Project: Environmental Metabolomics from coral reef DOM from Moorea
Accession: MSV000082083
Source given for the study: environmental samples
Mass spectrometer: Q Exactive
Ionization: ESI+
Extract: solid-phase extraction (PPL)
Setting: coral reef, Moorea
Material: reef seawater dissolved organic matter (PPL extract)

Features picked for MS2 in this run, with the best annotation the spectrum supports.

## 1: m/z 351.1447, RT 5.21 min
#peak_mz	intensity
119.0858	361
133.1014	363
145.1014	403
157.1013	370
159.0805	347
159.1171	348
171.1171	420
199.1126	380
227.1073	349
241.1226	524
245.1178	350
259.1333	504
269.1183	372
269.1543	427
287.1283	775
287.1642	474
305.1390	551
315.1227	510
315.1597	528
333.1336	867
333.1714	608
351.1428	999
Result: The ion is C18H23O7+. (p = 1.00).
Annotated peaks: 119.0858 = C9H11+; 133.1014 = C10H13+; 145.1014 = C11H13+; 157.1013 = C12H13+ (loss of C6H10O7); 159.0805 = C11H11O+ (loss of C7H12O6); 159.1171 = C12H15+ (loss of C6H8O7); 171.1171 = C13H15+ (loss of C5H8O7); 199.1126 = C14H15O+ (loss of C4H8O6); 227.1073 = C15H15O2+ (loss of C3H8O5); 241.1226 = C16H17O2+ (loss of C2H6O5); 245.1178 = C15H17O3+ (loss of C3H6O4); 259.1333 = C16H19O3+ (loss of C2H4O4); 269.1183 = C17H17O3+ (loss of CH6O4); 287.1283 = C17H19O4+ (loss of CH2O2 + H2O); 305.1390 = C17H21O5+ (loss of CH2O2); 315.1227 = C18H19O5+ (loss of 2 H2O); 333.1336 = C18H21O6+ (loss of H2O); 351.1428 = precursor

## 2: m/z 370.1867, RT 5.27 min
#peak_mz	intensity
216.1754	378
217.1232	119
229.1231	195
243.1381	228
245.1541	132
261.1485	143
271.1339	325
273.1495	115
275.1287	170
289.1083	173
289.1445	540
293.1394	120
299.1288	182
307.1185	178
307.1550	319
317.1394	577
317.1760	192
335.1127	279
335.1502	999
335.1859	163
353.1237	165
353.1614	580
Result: The ion is C18H28NO7+. (p = 1.00).
Annotated peaks: 216.1754 = C15H22N+ (loss of C3H6O7); 217.1232 = C14H17O2+ (loss of C4H11NO5); 229.1231 = C15H17O2+ (loss of C3H11NO5); 243.1381 = C16H19O2+ (loss of C2H9NO5); 245.1541 = C16H21O2+ (loss of C2H7NO5); 261.1485 = C16H21O3+ (loss of C2H7NO4); 271.1339 = C17H19O3+ (loss of CH9NO4); 273.1495 = C17H21O3+ (loss of CH7NO4); 275.1287 = C16H19O4+ (loss of C2H9NO3); 289.1083 = C16H17O5+ (loss of C2H11NO2); 289.1445 = C17H21O4+ (loss of CH7NO3); 293.1394 = C16H21O5+ (loss of C2H7NO2); 299.1288 = C18H19O4+ (loss of H9NO3); 307.1185 = C16H19O6+ (loss of C2H9NO); 307.1550 = C17H23O5+ (loss of CH5NO2); 317.1394 = C18H21O5+ (loss of 2 H2O + NH3); 335.1502 = C18H23O6+ (loss of H2O + NH3)

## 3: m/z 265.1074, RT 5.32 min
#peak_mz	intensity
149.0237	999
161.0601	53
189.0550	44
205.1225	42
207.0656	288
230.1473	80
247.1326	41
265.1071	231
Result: The ion is C14H17O5+. (p = 1.00).
Annotated peaks: 149.0237 = C8H5O3+ (loss of C6H12O2); 161.0601 = C10H9O2+ (loss of C4H8O3); 189.0550 = C11H9O3+ (loss of C3H8O2); 207.0656 = C11H11O4+ (loss of C3H6O); 265.1071 = precursor

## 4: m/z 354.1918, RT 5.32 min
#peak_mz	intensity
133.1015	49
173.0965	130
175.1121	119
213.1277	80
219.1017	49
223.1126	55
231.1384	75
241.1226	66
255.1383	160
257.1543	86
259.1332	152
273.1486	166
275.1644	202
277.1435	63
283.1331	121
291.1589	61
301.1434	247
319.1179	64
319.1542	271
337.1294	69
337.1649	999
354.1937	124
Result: Likely formula C18H24O6 ([M+NH4]+, ion C18H28NO6+). (p = 1.00).
Annotated peaks: 133.1015 = C10H13+; 173.0965 = C12H13O+ (loss of C6H15NO5); 175.1121 = C12H15O+ (loss of C6H13NO5); 213.1277 = C15H17O+ (loss of C3H11NO5); 219.1017 = C13H15O3+ (loss of C5H13NO3); 223.1126 = C16H15O+ (loss of C2H13NO5); 231.1384 = C15H19O2+ (loss of C3H9NO4); 241.1226 = C16H17O2+ (loss of C2H11NO4); 255.1383 = C17H19O2+ (loss of CH9NO4); 257.1543 = C17H21O2+ (loss of CH7NO4); 259.1332 = C16H19O3+ (loss of C2H9NO3); 273.1486 = C17H21O3+ (loss of CH7NO3); 275.1644 = C17H23O3+ (loss of CH5NO3); 277.1435 = C16H21O4+ (loss of C2H7NO2); 283.1331 = C18H19O3+ (loss of H9NO3); 291.1589 = C17H23O4+ (loss of CH5NO2); 301.1434 = C18H21O4+ (loss of 2 H2O + NH3); 319.1542 = C18H23O5+ (loss of H2O + NH3); 337.1649 = C18H25O6+ (loss of NH3); 354.1937 = precursor

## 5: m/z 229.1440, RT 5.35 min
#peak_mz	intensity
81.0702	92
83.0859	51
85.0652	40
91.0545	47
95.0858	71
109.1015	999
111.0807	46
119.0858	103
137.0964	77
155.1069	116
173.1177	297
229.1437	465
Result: The ion is C12H21O4+. May be an in-source fragment. (p = 1.00).
Annotated peaks: 81.0702 = C6H9+ (loss of C6H12O4); 83.0859 = C6H11+ (loss of C6H10O4); 85.0652 = C5H9O+ (loss of C7H12O3); 91.0545 = C7H7+ (loss of C5H14O4); 95.0858 = C7H11+ (loss of C5H10O4); 109.1015 = C8H13+ (loss of C4H8O4); 111.0807 = C7H11O+ (loss of C5H10O3); 119.0858 = C9H11+ (loss of C3H10O4); 137.0964 = C9H13O+ (loss of C3H8O3); 155.1069 = C9H15O2+ (loss of C3H6O2); 173.1177 = C9H17O3+ (loss of C3H4O); 229.1437 = precursor

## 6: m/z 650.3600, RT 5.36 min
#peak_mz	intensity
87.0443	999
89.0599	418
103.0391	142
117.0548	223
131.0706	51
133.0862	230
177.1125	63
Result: Likely formula C27H52O16 ([M+NH4]+, ion C27H56NO16+). Class: Carboxylic acids and derivatives. (p = 0.96).
Annotated peaks: 87.0443 = C4H7O2+; 89.0599 = C4H9O2+; 103.0391 = C4H7O3+; 117.0548 = C5H9O3+; 131.0706 = C6H11O3+; 133.0862 = C6H13O3+; 177.1125 = C8H17O4+
Ranked candidates for C27H52O16 [M+NH4]+: COC(=O)COCCOCCOCCOCCOCCOCCOCCOCCOCCOCCOCCOCC(=O)O, p=0.30; something else, p=0.70

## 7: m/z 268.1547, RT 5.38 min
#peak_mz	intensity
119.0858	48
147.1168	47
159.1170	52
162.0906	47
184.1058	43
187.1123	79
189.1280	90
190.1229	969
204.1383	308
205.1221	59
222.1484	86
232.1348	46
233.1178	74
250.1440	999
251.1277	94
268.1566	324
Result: Likely formula C14H21NO4 ([M+H]+, ion C14H22NO4+). (p = 0.81).
Annotated peaks: 119.0858 = C9H11+ (loss of C5H11NO4); 147.1168 = C11H15+ (loss of C3H7NO4); 159.1170 = C12H15+ (loss of C2H7NO4); 162.0906 = C10H12NO+ (loss of C4H10O3); 187.1123 = C13H15O+ (loss of CH7NO3); 189.1280 = C13H17O+ (loss of CH5NO3); 190.1229 = C12H16NO+ (loss of C2H6O3); 204.1383 = C13H18NO+ (loss of CH2O2 + H2O); 205.1221 = C13H17O2+ (loss of CH5NO2); 222.1484 = C13H20NO2+ (loss of CH2O2); 233.1178 = C14H17O3+ (loss of H2O + NH3); 250.1440 = C14H20NO3+ (loss of H2O); 251.1277 = C14H19O4+ (loss of NH3); 268.1566 = precursor

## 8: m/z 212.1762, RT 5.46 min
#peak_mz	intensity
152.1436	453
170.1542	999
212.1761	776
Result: Likely formula C11H21N3O ([M+H]+, ion C11H22N3O+). (p = 0.82).
Annotated peaks: 152.1436 = C10H18N+ (loss of CH4N2O); 170.1542 = C10H20NO+ (loss of CH2N2); 212.1761 = precursor

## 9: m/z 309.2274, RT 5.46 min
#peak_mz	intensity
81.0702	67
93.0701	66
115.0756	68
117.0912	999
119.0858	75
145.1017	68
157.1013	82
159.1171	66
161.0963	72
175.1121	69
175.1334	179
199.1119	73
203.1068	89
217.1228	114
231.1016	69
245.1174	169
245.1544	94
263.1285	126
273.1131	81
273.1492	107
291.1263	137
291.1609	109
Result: Likely formula C15H32O6 ([M+H]+, ion C15H33O6+). (p = 0.99).
Annotated peaks: 81.0702 = C6H9+; 93.0701 = C7H9+; 115.0756 = C6H11O2+ (loss of C9H22O4); 117.0912 = C6H13O2+ (loss of C9H20O4); 119.0858 = C9H11+ (loss of C6H22O6); 145.1017 = C11H13+ (loss of C4H20O6); 157.1013 = C12H13+ (loss of C3H20O6); 159.1171 = C12H15+ (loss of C3H18O6); 161.0963 = C11H13O+ (loss of C4H20O5); 175.1334 = C9H19O3+ (loss of C6H14O3)

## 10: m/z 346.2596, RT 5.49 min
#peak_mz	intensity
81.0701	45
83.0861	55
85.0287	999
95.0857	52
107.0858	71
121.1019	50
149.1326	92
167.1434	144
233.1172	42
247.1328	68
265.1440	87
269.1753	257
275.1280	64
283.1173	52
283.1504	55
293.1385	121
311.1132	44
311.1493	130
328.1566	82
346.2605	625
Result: Level 3: CAR 11:0;O | C18H35NO5 | [M+H]+.
Annotated peaks: 81.0701 = C6H9+; 83.0861 = C6H11+; 85.0287 = C4H5O2+; 95.0857 = C7H11+; 107.0858 = C8H11+; 121.1019 = C9H13+; 149.1326 = C11H17+ (loss of C7H19NO5); 167.1434 = C11H19O+ (loss of C7H17NO4); 269.1753 = C15H25O4+ (loss of C3H11NO); 346.2605 = precursor

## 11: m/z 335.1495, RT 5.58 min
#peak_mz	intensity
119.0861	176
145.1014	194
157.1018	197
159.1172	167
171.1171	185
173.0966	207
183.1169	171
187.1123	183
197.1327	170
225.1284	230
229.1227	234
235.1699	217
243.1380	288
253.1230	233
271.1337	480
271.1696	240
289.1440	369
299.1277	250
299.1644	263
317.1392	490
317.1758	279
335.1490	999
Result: The ion is C18H23O6+. (p = 1.00).
Annotated peaks: 119.0861 = C9H11+; 145.1014 = C11H13+ (loss of C7H10O6); 157.1018 = C12H13+ (loss of C6H10O6); 159.1172 = C12H15+ (loss of C6H8O6); 171.1171 = C13H15+ (loss of C5H8O6); 173.0966 = C12H13O+ (loss of C6H10O5); 183.1169 = C14H15+ (loss of C4H8O6); 187.1123 = C13H15O+ (loss of C5H8O5); 197.1327 = C15H17+ (loss of C3H6O6); 225.1284 = C16H17O+ (loss of C2H6O5); 229.1227 = C15H17O2+ (loss of C3H6O4); 235.1699 = C15H23O2+ (loss of C3O4); 243.1380 = C16H19O2+ (loss of C2H4O4); 253.1230 = C17H17O2+ (loss of CH6O4); 271.1337 = C17H19O3+ (loss of CH2O2 + H2O); 289.1440 = C17H21O4+ (loss of CH2O2); 299.1277 = C18H19O4+ (loss of 2 H2O); 317.1392 = C18H21O5+ (loss of H2O); 335.1490 = precursor

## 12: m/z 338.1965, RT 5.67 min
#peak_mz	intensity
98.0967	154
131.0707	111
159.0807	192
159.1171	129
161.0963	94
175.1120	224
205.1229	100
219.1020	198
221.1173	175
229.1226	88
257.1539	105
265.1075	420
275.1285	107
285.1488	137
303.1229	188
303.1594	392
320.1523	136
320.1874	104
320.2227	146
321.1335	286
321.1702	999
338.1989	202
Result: The ion is C18H28NO5+. (p = 1.00).
Annotated peaks: 131.0707 = C6H11O3+; 159.0807 = C11H11O+ (loss of C7H17NO4); 159.1171 = C12H15+ (loss of C6H13NO5); 161.0963 = C11H13O+ (loss of C7H15NO4); 175.1120 = C12H15O+ (loss of C6H13NO4); 205.1229 = C13H17O2+ (loss of C5H11NO3); 219.1020 = C13H15O3+ (loss of C5H13NO2); 221.1173 = C13H17O3+ (loss of C5H11NO2); 229.1226 = C15H17O2+ (loss of C3H11NO3); 257.1539 = C17H21O2+ (loss of CH7NO3); 265.1075 = C14H17O5+ (loss of C4H11N); 275.1285 = C16H19O4+ (loss of C2H9NO); 285.1488 = C18H21O3+ (loss of 2 H2O + NH3); 303.1594 = C18H23O4+ (loss of H2O + NH3); 321.1702 = C18H25O5+ (loss of NH3); 338.1989 = precursor

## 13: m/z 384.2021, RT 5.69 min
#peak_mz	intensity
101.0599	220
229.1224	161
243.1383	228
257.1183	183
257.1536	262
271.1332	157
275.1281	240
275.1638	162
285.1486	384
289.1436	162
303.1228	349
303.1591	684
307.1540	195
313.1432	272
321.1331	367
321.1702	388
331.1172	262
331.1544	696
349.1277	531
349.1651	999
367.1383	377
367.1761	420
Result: Likely formula C19H26O7 ([M+NH4]+, ion C19H30NO7+). (p = 0.96).
Annotated peaks: 101.0599 = C5H9O2+; 243.1383 = C16H19O2+ (loss of C3H11NO5); 257.1183 = C16H17O3+ (loss of C3H13NO4); 257.1536 = C17H21O2+ (loss of C2H9NO5); 271.1332 = C17H19O3+ (loss of C2H11NO4); 275.1281 = C16H19O4+ (loss of C3H11NO3); 275.1638 = C17H23O3+ (loss of C2H7NO4); 285.1486 = C18H21O3+ (loss of CH9NO4); 289.1436 = C17H21O4+ (loss of C2H9NO3); 303.1228 = C17H19O5+ (loss of C2H11NO2); 303.1591 = C18H23O4+ (loss of CH7NO3); 307.1540 = C17H23O5+ (loss of C2H7NO2); 313.1432 = C19H21O4+ (loss of H9NO3); 321.1331 = C17H21O6+ (loss of C2H9NO); 321.1702 = C18H25O5+ (loss of CH5NO2); 331.1544 = C19H23O5+ (loss of 2 H2O + NH3); 349.1651 = C19H25O6+ (loss of H2O + NH3); 367.1761 = C19H27O7+ (loss of NH3)

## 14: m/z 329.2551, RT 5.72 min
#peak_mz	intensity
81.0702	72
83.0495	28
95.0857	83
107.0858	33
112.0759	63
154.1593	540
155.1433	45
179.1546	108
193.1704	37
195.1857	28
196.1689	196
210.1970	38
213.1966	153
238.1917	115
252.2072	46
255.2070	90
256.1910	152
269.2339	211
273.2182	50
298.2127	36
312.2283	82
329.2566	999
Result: Likely formula C16H32N4O3 ([M+H]+, ion C16H33N4O3+). (p = 0.86).
Annotated peaks: 81.0702 = C6H9+; 83.0495 = C5H7O+; 95.0857 = C7H11+; 107.0858 = C8H11+; 112.0759 = C6H10NO+; 154.1593 = C10H20N+ (loss of C6H13N3O3); 155.1433 = C10H19O+ (loss of C6H14N4O2); 179.1546 = C11H19N2+ (loss of C5H14N2O3); 193.1704 = C12H21N2+ (loss of C4H12N2O3); 195.1857 = C12H23N2+ (loss of C4H10N2O3); 210.1970 = C12H24N3+ (loss of C4H9NO3); 213.1966 = C12H25N2O+ (loss of C4H8N2O2); 238.1917 = C13H24N3O+ (loss of C3H9NO2); 252.2072 = C14H26N3O+ (loss of C2H7NO2); 255.2070 = C14H27N2O2+ (loss of C2H6N2O); 256.1910 = C14H26NO3+ (loss of C2H7N3); 269.2339 = C14H29N4O+ (loss of C2H4O2); 273.2182 = C14H29N2O3+ (loss of C2H4N2); 298.2127 = C15H28N3O3+ (loss of CH5N); 312.2283 = C16H30N3O3+ (loss of NH3); 329.2566 = precursor

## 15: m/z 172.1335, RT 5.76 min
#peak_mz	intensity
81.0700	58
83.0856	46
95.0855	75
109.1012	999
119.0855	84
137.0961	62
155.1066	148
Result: Likely formula C9H14O2 ([M+NH4]+, ion C9H18NO2+). (p = 0.83).
Annotated peaks: 81.0700 = C6H9+ (loss of C3H9NO2); 83.0856 = C6H11+ (loss of C3H7NO2); 95.0855 = C7H11+ (loss of C2H7NO2); 109.1012 = C8H13+ (loss of CH5NO2); 119.0855 = C9H11+ (loss of 2 H2O + NH3); 137.0961 = C9H13O+ (loss of H2O + NH3); 155.1066 = C9H15O2+ (loss of NH3)

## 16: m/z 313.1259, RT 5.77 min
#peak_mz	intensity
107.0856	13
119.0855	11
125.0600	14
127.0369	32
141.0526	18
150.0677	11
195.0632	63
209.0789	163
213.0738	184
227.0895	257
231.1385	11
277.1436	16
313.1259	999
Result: Likely formula C13H22O7 ([M+Na]+, ion C13H22NaO7+). (p = 0.95).
Annotated peaks: 107.0856 = C8H11+; 119.0855 = C9H11+ (loss of C4H11NaO7); 125.0600 = C7H9O2+ (loss of C6H13NaO5); 127.0369 = C4H8NaO3+ (loss of C9H14O4); 141.0526 = C5H10NaO3+ (loss of C8H12O4); 195.0632 = C8H12NaO4+ (loss of C5H10O3); 209.0789 = C9H14NaO4+ (loss of C4H8O3); 213.0738 = C8H14NaO5+ (loss of C5H8O2); 227.0895 = C9H16NaO5+ (loss of C4H6O2); 313.1259 = precursor
Ranked candidates for C13H22O7 [M+Na]+: COC(=O)CC(C)OC(=O)CC(C)OC(=O)CC(C)O, p=0.13; something else, p=0.87

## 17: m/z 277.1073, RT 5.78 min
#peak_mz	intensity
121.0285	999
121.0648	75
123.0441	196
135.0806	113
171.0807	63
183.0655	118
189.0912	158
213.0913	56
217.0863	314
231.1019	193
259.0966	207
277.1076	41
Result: Likely formula C15H16O5 ([M+H]+, ion C15H17O5+). (p = 0.91).
Annotated peaks: 121.0285 = C7H5O2+ (loss of C8H12O3); 121.0648 = C8H9O+ (loss of C7H8O4); 123.0441 = C7H7O2+ (loss of C8H10O3); 135.0806 = C9H11O+ (loss of C6H6O4); 171.0807 = C12H11O+ (loss of C3H6O4); 183.0655 = C9H11O4+ (loss of C6H6O); 189.0912 = C12H13O2+ (loss of C3H4O3); 213.0913 = C14H13O2+ (loss of CH2O2 + H2O); 217.0863 = C13H13O3+ (loss of C2H4O2); 231.1019 = C14H15O3+ (loss of CH2O2); 259.0966 = C15H15O4+ (loss of H2O); 277.1076 = precursor

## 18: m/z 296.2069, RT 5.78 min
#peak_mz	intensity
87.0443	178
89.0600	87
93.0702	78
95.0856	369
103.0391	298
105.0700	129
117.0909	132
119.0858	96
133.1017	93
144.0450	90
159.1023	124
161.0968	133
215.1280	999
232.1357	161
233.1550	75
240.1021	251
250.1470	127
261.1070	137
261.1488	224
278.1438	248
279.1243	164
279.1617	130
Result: The ion is C13H30NO6+. This ion alone may not settle the call. (p = 0.91).
Annotated peaks: 87.0443 = C4H7O2+; 89.0600 = C4H9O2+; 93.0702 = C7H9+; 95.0856 = C7H11+; 103.0391 = C4H7O3+ (loss of C9H23NO3); 105.0700 = C8H9+ (loss of C5H21NO6); 117.0909 = C6H13O2+ (loss of C7H17NO4); 119.0858 = C9H11+ (loss of C4H19NO6); 133.1017 = C10H13+ (loss of C3H17NO6); 159.1023 = C8H15O3+ (loss of C5H15NO3); 161.0968 = C11H13O+ (loss of C2H17NO5); 215.1280 = C11H19O4+ (loss of C2H11NO2)

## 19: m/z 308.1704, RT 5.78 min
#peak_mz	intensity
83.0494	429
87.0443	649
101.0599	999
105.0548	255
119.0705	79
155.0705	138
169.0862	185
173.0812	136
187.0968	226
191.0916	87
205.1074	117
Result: Likely formula C13H22O7 ([M+NH4]+, ion C13H26NO7+). (p = 1.00).
Annotated peaks: 83.0494 = C5H7O+; 87.0443 = C4H7O2+; 101.0599 = C5H9O2+; 105.0548 = C4H9O3+; 119.0705 = C5H11O3+ (loss of C8H15NO4); 155.0705 = C8H11O3+ (loss of C5H15NO4); 169.0862 = C9H13O3+ (loss of C4H13NO4); 173.0812 = C8H13O4+ (loss of C5H13NO3); 187.0968 = C9H15O4+ (loss of C4H11NO3); 191.0916 = C8H15O5+ (loss of C5H11NO2); 205.1074 = C9H17O5+ (loss of C4H9NO2)
Ranked candidates for C13H22O7 [M+NH4]+: COC(=O)CC(C)OC(=O)CC(C)OC(=O)CC(C)O, p=0.13; 3-[3-(4-hydroxybutanoyloxy)pentanoyloxy]butanoic acid, CCC(CC(=O)OC(C)CC(=O)O)OC(=O)CCCO, p=0.04; something else, p=0.83

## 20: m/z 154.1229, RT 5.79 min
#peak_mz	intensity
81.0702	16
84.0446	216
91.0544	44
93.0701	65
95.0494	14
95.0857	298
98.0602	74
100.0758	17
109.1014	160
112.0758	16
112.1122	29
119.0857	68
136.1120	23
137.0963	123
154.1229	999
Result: The ion is C9H16NO+. (p = 1.00).
Annotated peaks: 81.0702 = C6H9+ (loss of C3H7NO); 84.0446 = C4H6NO+ (loss of C5H10); 91.0544 = C7H7+ (loss of C2H9NO); 93.0701 = C7H9+ (loss of C2H7NO); 95.0494 = C6H7O+ (loss of C3H9N); 95.0857 = C7H11+ (loss of C2H5NO); 98.0602 = C5H8NO+ (loss of C4H8); 100.0758 = C5H10NO+ (loss of C4H6); 109.1014 = C8H13+ (loss of CH3NO); 112.0758 = C6H10NO+ (loss of C3H6); 112.1122 = C7H14N+ (loss of C2H2O); 119.0857 = C9H11+ (loss of H2O + NH3); 136.1120 = C9H14N+ (loss of H2O); 137.0963 = C9H13O+ (loss of NH3); 154.1229 = precursor

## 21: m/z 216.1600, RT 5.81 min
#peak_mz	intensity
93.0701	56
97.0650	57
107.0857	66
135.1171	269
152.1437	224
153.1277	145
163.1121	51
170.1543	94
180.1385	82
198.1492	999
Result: Likely formula C11H21NO3 ([M+H]+, ion C11H22NO3+). (p = 1.00).
Annotated peaks: 93.0701 = C7H9+ (loss of C4H13NO3); 97.0650 = C6H9O+ (loss of C5H13NO2); 107.0857 = C8H11+ (loss of C3H11NO3); 135.1171 = C10H15+ (loss of CH7NO3); 152.1437 = C10H18N+ (loss of CH2O2 + H2O); 153.1277 = C10H17O+ (loss of CH5NO2); 163.1121 = C11H15O+ (loss of 2 H2O + NH3); 170.1543 = C10H20NO+ (loss of CH2O2); 180.1385 = C11H18NO+ (loss of 2 H2O); 198.1492 = C11H20NO2+ (loss of H2O)
Ranked candidates for C11H21NO3 [M+H]+: 11-amino-11-oxoundecanoic acid, NC(=O)CCCCCCCCCC(=O)O (in silico), p=0.19; 11-amino-2-oxoundecanoic acid, NCCCCCCCCCC(=O)C(=O)O, p=0.03; something else, p=0.78

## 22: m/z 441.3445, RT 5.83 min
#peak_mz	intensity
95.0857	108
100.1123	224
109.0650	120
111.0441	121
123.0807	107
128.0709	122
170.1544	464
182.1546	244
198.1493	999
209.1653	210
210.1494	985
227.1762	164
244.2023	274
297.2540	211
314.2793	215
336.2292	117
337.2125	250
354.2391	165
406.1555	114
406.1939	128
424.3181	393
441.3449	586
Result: Likely formula C23H44N4O4 ([M+H]+, ion C23H45N4O4+). (p = 0.95).
Annotated peaks: 95.0857 = C7H11+; 100.1123 = C6H14N+; 109.0650 = C7H9O+; 111.0441 = C6H7O2+; 123.0807 = C8H11O+; 128.0709 = C6H10NO2+; 170.1544 = C10H20NO+; 182.1546 = C11H20NO+; 198.1493 = C11H20NO2+; 209.1653 = C12H21N2O+; 210.1494 = C12H20NO2+; 227.1762 = C12H23N2O2+; 244.2023 = C12H26N3O2+ (loss of C11H19NO2); 297.2540 = C17H33N2O2+ (loss of C6H12N2O2); 336.2292 = C20H32O4+•; 354.2391 = C18H32N3O4+ (loss of C5H13N); 424.3181 = C23H42N3O4+ (loss of NH3); 441.3449 = precursor

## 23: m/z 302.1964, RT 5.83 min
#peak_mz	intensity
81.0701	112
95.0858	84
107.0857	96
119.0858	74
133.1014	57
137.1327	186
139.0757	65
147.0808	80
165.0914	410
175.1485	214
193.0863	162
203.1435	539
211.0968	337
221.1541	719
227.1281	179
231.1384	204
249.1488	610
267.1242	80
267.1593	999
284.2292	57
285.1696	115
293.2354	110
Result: The ion is C15H28NO5+. (p = 1.00).
Annotated peaks: 81.0701 = C6H9+; 95.0858 = C7H11+; 107.0857 = C8H11+ (loss of C7H17NO5); 119.0858 = C9H11+ (loss of C6H17NO5); 133.1014 = C10H13+ (loss of C5H15NO5); 137.1327 = C10H17+ (loss of C5H11NO5); 139.0757 = C8H11O2+ (loss of C7H17NO3); 147.0808 = C10H11O+ (loss of C5H17NO4); 165.0914 = C10H13O2+ (loss of C5H15NO3); 175.1485 = C13H19+ (loss of C2H9NO5); 203.1435 = C14H19O+ (loss of CH9NO4); 221.1541 = C14H21O2+ (loss of CH7NO3); 227.1281 = C12H19O4+ (loss of C3H9NO); 231.1384 = C15H19O2+ (loss of H9NO3); 249.1488 = C15H21O3+ (loss of 2 H2O + NH3); 267.1593 = C15H23O4+ (loss of H2O + NH3); 285.1696 = C15H25O5+ (loss of NH3)

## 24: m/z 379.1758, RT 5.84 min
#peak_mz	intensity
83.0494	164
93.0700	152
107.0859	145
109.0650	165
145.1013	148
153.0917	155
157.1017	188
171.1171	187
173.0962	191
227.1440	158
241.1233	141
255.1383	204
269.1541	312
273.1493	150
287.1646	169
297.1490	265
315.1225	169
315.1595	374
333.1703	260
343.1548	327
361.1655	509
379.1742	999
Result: Likely formula C20H26O7 ([M+H]+, ion C20H27O7+). (p = 0.91).
Annotated peaks: 83.0494 = C5H7O+; 93.0700 = C7H9+; 107.0859 = C8H11+; 109.0650 = C7H9O+; 145.1013 = C11H13+; 153.0917 = C9H13O2+; 157.1017 = C12H13+; 171.1171 = C13H15+; 173.0962 = C12H13O+; 227.1440 = C16H19O+ (loss of C4H8O6); 241.1233 = C16H17O2+ (loss of C4H10O5); 255.1383 = C17H19O2+ (loss of C3H8O5); 269.1541 = C18H21O2+ (loss of C2H6O5); 273.1493 = C17H21O3+ (loss of C3H6O4); 287.1646 = C18H23O3+ (loss of C2H4O4); 297.1490 = C19H21O3+ (loss of CH6O4); 315.1225 = C18H19O5+ (loss of C2H8O2); 315.1595 = C19H23O4+ (loss of CH2O2 + H2O); 333.1703 = C19H25O5+ (loss of CH2O2); 343.1548 = C20H23O5+ (loss of 2 H2O); 361.1655 = C20H25O6+ (loss of H2O); 379.1742 = precursor

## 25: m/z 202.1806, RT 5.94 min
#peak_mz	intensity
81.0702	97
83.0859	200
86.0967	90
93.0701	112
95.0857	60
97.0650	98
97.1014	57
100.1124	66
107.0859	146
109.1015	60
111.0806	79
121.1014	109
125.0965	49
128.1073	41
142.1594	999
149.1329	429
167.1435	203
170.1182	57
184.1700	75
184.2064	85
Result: Likely formula C11H23NO2 ([M+H]+, ion C11H24NO2+). (p = 0.91).
Annotated peaks: 81.0702 = C6H9+ (loss of C5H15NO2); 83.0859 = C6H11+ (loss of C5H13NO2); 86.0967 = C5H12N+ (loss of C6H12O2); 93.0701 = C7H9+ (loss of C4H15NO2); 95.0857 = C7H11+ (loss of C4H13NO2); 97.0650 = C6H9O+ (loss of C5H15NO); 97.1014 = C7H13+ (loss of C4H11NO2); 100.1124 = C6H14N+ (loss of C5H10O2); 107.0859 = C8H11+ (loss of C3H13NO2); 109.1015 = C8H13+ (loss of C3H11NO2); 111.0806 = C7H11O+ (loss of C4H13NO); 121.1014 = C9H13+ (loss of C2H11NO2); 125.0965 = C8H13O+ (loss of C3H11NO); 128.1073 = C7H14NO+ (loss of C4H10O); 142.1594 = C9H20N+ (loss of C2H4O2); 149.1329 = C11H17+ (loss of 2 H2O + NH3); 167.1435 = C11H19O+ (loss of H2O + NH3); 184.1700 = C11H22NO+ (loss of H2O)
Ranked candidates for C11H23NO2 [M+H]+: 11-hydroxyundecanamide, NC(=O)CCCCCCCCCCO, p=0.12; 3-hydroxyundecanamide, CCCCCCCCC(O)CC(N)=O, p=0.04; something else, p=0.84
